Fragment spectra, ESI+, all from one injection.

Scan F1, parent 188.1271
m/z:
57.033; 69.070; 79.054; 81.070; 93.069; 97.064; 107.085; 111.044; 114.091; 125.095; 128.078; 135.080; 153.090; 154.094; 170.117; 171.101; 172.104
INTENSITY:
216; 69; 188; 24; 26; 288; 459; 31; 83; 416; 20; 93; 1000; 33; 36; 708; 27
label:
C3H5O+; C5H9+; C6H7+; -; -; C6H9O+ loss of C3H9NO2; C8H11+ loss of CH7NO3; -; -; C8H13O+ loss of CH5NO2; -; C9H11O+ loss of 2 H2O + NH3; C9H13O2+ loss of H2O + NH3; -; -; C9H15O3+ loss of NH3; -
Annotation: The ion is C9H18NO3+. tR 233 s.

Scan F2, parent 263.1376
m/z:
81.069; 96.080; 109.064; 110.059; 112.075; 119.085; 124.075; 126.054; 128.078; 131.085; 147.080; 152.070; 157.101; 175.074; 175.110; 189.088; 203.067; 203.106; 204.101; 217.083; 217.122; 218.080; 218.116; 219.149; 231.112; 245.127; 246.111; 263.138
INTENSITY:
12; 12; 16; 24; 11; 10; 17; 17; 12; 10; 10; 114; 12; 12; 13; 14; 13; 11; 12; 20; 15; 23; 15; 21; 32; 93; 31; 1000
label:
C6H9+; C6H10N+; C7H9O+; C6H8NO+; C6H10NO+; C9H11+; C7H10NO+; C6H8NO2+; -; C10H11+; C10H11O+; C8H10NO2+; C12H13+; C11H11O2+ loss of C3H8N2O; C12H15O+ loss of C2H4N2O2; -; -; C13H15O2+ loss of CH4N2O; C12H14NO2+ loss of C2H5NO; -; -; C12H12NO3+ loss of C2H7N; C13H16NO2+ loss of CH3NO; C13H19N2O+ loss of CO2; C13H15N2O2+ loss of CH4O; C14H17N2O2+ loss of H2O; C14H16NO3+ loss of NH3; C14H19N2O3+ precursor
Annotation: Ion formula probably C14H19N2O3+. tR 233 s.

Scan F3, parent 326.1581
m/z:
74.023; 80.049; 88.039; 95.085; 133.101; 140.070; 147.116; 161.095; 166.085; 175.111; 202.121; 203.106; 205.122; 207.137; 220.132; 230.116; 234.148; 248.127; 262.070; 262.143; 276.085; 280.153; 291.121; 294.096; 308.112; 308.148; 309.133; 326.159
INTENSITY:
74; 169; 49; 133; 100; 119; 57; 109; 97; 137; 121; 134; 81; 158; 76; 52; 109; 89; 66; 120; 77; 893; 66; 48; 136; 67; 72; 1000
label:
-; C5H6N+; C3H6NO2+; C7H11+; C10H13+; C7H10NO2+; C11H15+; C11H13O+; C9H12NO2+; C12H15O+; C13H16NO+; C13H15O2+; C13H17O2+; C13H19O2+; C13H18NO2+; C14H16NO2+ loss of C2H8O4; C14H20NO2+ loss of C2H4O4; C14H18NO3+ loss of C2H6O3; -; C15H20NO3+ loss of CH2O2 + H2O; -; C15H22NO4+ loss of CH2O2; -; -; -; C16H22NO5+ loss of H2O; -; C16H24NO6+ precursor
Annotation: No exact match. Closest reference: 3-Pyrrolidineacetic acid, 2-carboxy-4-[(1Z,3E,5R)-5-carboxy-1-methyl-1,3-hexadien-1-yl]-, (2S,3S,4S)-, CC(=CC=CC(C)C(=O)O)C1CNC(C(=O)O)C1CC(=O)O ([M+H]+ 312.1442), shifted by +14.0157 (+CH2). Likely C16H23NO6, observed as [M+H]+. Suggests one more CH2 (methylated form or homolog). The scaffold is a hypothesis. tR 234 s.

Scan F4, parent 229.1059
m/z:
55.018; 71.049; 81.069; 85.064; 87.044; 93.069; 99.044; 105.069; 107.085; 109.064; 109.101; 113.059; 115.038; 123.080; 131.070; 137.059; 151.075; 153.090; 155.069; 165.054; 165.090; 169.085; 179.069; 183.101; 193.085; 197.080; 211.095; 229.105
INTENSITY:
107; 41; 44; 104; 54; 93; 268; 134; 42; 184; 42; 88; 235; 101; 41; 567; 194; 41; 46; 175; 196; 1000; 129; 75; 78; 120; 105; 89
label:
C3H3O+; C4H7O+; C6H9+; C5H9O+; C4H7O2+; C7H9+; C5H7O2+; C8H9+; C8H11+; C7H9O+; C8H13+; C6H9O2+; C5H7O3+; C8H11O+; C6H11O3+ loss of C5H6O2; C8H9O2+ loss of C3H8O3; C9H11O2+ loss of C2H6O3; C9H13O2+ loss of C2H4O3; C8H11O3+ loss of C3H6O2; C9H9O3+ loss of C2H8O2; C10H13O2+ loss of CH2O2 + H2O; C9H13O3+ loss of C2H4O2; C10H11O3+ loss of CH6O2; C10H15O3+ loss of CH2O2; C11H13O3+ loss of 2 H2O; C10H13O4+ loss of CH4O; C11H15O4+ loss of H2O; C11H17O5+ precursor
Annotation: The ion is C11H17O5+. tR 234 s.

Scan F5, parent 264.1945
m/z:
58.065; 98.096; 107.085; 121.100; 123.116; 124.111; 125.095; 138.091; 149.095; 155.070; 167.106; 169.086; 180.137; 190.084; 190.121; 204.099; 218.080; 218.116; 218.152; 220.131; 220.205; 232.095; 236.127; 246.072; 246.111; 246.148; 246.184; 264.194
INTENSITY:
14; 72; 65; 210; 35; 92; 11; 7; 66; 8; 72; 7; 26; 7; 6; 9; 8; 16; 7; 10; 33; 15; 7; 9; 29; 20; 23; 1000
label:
C3H8N+; C6H12N+; C8H11+; C9H13+; C9H15+; C8H14N+; C8H13O+; -; C10H13O+; -; C10H15O2+ loss of C6H11N; -; C11H18NO+ loss of C5H8O; -; -; -; -; -; -; C13H18NO2+ loss of C3H8; C15H26N+ loss of CO2; -; -; -; -; -; C16H24NO+ loss of H2O; C16H26NO2+ precursor
Annotation: The ion is C16H26NO2+. tR 235 s.

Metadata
Source given for the study: environmental samples
Study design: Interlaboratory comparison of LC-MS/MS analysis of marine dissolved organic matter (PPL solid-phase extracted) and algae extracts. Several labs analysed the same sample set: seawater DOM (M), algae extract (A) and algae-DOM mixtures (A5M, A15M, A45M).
Method: laboratory 30
Material: algae extract 45% in marine DOM
Extract: PPL solid-phase extraction
Study: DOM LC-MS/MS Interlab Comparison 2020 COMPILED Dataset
